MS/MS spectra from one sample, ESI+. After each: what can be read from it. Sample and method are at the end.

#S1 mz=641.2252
(82.973 0.12)
(143.115 0.10)
(167.060 0.12)
(188.968 0.12)
(194.990 0.15)
(213.805 0.10)
(247.942 0.11)
(257.785 0.13)
(268.047 0.12) <C12H14NO2S2+>
(281.339 0.10)
(302.314 0.13)
(330.245 0.14)
(332.109 1.00)
(333.114 0.34)
(334.093 0.10)
(334.130 0.11)
(335.255 0.16)
(350.117 0.26)
(364.248 0.11)
(428.852 0.11)
(432.404 0.16)
(434.754 0.14)
Annotation: Ion C38H38N2NaO2S2+, likely [2M+Na]+ of C19H19NOS; structure open. Another ion of the same compound would help confirm this. Retention time: 3.7 min.

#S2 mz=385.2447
(47.980 0.10)
(73.099 0.07)
(77.039 0.07) <C6H5+>
(102.012 0.35)
(105.067 0.07)
(118.975 0.20)
(119.977 0.09)
(133.101 0.07) <C10H13+>
(149.127 0.07)
(155.846 0.07)
(155.960 0.09)
(160.996 1.00)
(161.972 0.08)
(161.995 0.15)
(162.992 0.12)
(241.188 0.08)
(254.107 0.07)
(267.203 0.09)
(273.120 0.81) <C11H21N4S2+>
(274.123 0.12)
(275.115 0.12)
(385.244 0.21) <precursor>
Annotation: Ion C19H37N4S2+, likely [M+H]+ of C19H36N4S2; structure open. Retention time: 8.2 min.
Possible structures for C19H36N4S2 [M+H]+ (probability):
4,6-bis(octylsulfanyl)-1,3,5-triazin-2-amine, CCCCCCCCSc1nc(N)nc(SCCCCCCCC)n1 37%
6-(dioctylamino)-1H-1,3,5-triazine-2,4-dithione, CCCCCCCCN(CCCCCCCC)c1nc(=S)[nH]c(=S)[nH]1 11%
6-[bis(2-ethylhexyl)amino]-1H-1,3,5-triazine-2,4-dithione, CCCCC(CC)CN(CC(CC)CCCC)c1nc(=S)[nH]c(=S)[nH]1 8%
CCCCC(CC)CSc1nc(N)nc(SCC(CC)CCCC)n1 (in silico) 6%
not listed 38%

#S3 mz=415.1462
(98.103 0.49)
(133.973 0.23)
(165.031 0.21)
(188.101 0.22)
(209.024 0.20)
(218.016 0.23)
(219.018 0.23)
(225.037 0.19) <C11H7F2O3+>
(236.020 0.21)
(236.037 0.20)
(255.104 0.26)
(281.034 0.23)
(281.189 0.20)
(282.031 0.19)
(286.928 0.26)
(298.093 0.20)
(301.030 1.00) <C11H7F6O3+>
(302.030 0.33)
(311.157 0.24)
(365.133 0.19)
(398.118 0.91) <C17H18F6NO3+ loss of NH3>
(413.126 0.19)
Annotation: [M+H]+ of C17H20F6N2O3: flecainide, O=C(NCC1CCCCN1)c1cc(OCC(F)(F)F)ccc1OCC(F)(F)F. Retention time: 4.0 min.
Possible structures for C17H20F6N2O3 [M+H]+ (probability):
flecainide, O=C(NCC1CCCCN1)c1cc(OCC(F)(F)F)ccc1OCC(F)(F)F 100%
not listed 0%

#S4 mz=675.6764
(107.086 0.06) <C8H11+>
(109.103 0.11) <C8H13+>
(111.080 0.07) <C7H11O+>
(111.117 0.11) <C8H15+>
(114.092 0.07) <C6H12NO+>
(128.108 0.09) <C7H14NO+>
(135.117 0.10) <C10H15+>
(139.113 0.08) <C9H15O+>
(142.123 0.06) <C8H16NO+>
(149.133 0.10) <C11H17+>
(163.147 0.10) <C12H19+>
(205.195 0.08) <C15H25+>
(303.305 0.28) <C22H39+>
(304.309 0.11)
(321.315 0.38) <C22H41O+>
(322.317 0.08)
(338.341 1.00) <C22H44NO+>
(339.346 0.35)
(439.210 0.07)
(495.264 0.14)
(551.324 0.06)
(607.385 0.10)
Annotation: The ion is C44H87N2O2+. Likely class: Fatty Acyls. Retention time: 8.2 min.

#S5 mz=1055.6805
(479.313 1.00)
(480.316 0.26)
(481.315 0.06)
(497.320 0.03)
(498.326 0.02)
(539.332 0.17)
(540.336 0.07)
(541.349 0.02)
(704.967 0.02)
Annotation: The ion is C62H96NaO12+. Retention time: 5.9 min.
Possible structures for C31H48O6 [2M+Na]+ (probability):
Fusidic acid, CC(=O)OC1CC2(C)C(CC(O)C3C4(C)CCC(O)C(C)C4CCC32C)C1=C(CCC=C(C)C)C(=O)O 30%
CC(=O)OC1C=C2C(=O)CC3C(C(OC(C)=O)CC4(C)C(C(C)CCCC(C)(C)O)CCC34)C2(C)CC1 4%
CC(=O)OC1CC(C)C(O)(CCC2=CC(=O)OC2)C2(C)C(O)CCC(C)(C3CCC4(CCCC4)CC3)C12 4%
CC(=O)OC(C)(C)CCCC(C)C1CCC2C3C(=O)C=C4CC(O)(OC(C)=O)CCC4(C)C3CCC12C 4%
not listed 58%

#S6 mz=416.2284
(63.910 0.09)
(95.084 0.09) <C7H11+>
(97.018 0.11)
(99.043 0.23) <C5H7O2+>
(101.026 0.09)
(102.001 0.09)
(102.095 0.21)
(115.039 0.18) <C5H7O3+>
(123.116 0.23) <C9H15+>
(138.093 0.09)
(145.048 0.46) <C6H9O4+>
(159.066 0.32) <C7H11O4+>
(160.069 0.11)
(176.087 0.13)
(202.105 0.39) <C9H16NO4+>
(216.124 1.00) <C10H18NO4+>
(217.126 0.10)
(218.137 0.09) <C10H20NO4+>
(242.137 0.15) <C12H20NO4+>
(244.146 0.09)
(259.138 0.09)
(416.223 0.09) <precursor>
Annotation: Ion C20H34NO8+, likely [M+H]+ of C20H33NO8; structure open. Retention time: 3.2 min.
Possible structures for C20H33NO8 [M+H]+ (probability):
COC(=O)CCC(=O)OCCN1C(C)(C)CC(OC(=O)CCC(=O)O)CC1(C)C (in silico) 17%
not listed 83%

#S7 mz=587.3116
(109.101 0.02)
(156.037 0.02)
(156.971 0.02)
(169.189 0.02)
(170.098 0.26) <C12H12N+>
(171.098 0.08)
(182.104 0.02)
(183.095 0.02)
(183.778 0.02)
(184.112 0.21) <C13H14N+>
(185.117 0.03)
(212.107 0.18) <C14H14NO+>
(213.113 0.05)
(251.812 0.02)
(294.160 1.00) <C18H20N3O+>
(294.308 0.02)
(295.163 0.27)
(296.168 0.05)
Annotation: The ion is C36H39N6O2+. Likely class: Indoles and derivatives. Retention time: 3.5 min.

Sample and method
Instrument: maXis
Study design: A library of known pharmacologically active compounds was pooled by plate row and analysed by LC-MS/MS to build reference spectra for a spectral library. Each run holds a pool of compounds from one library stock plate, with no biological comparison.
Sample: run type: standard; dose: 10 µM; extract: methanol
Study: NIH Pharmacologically Active Library
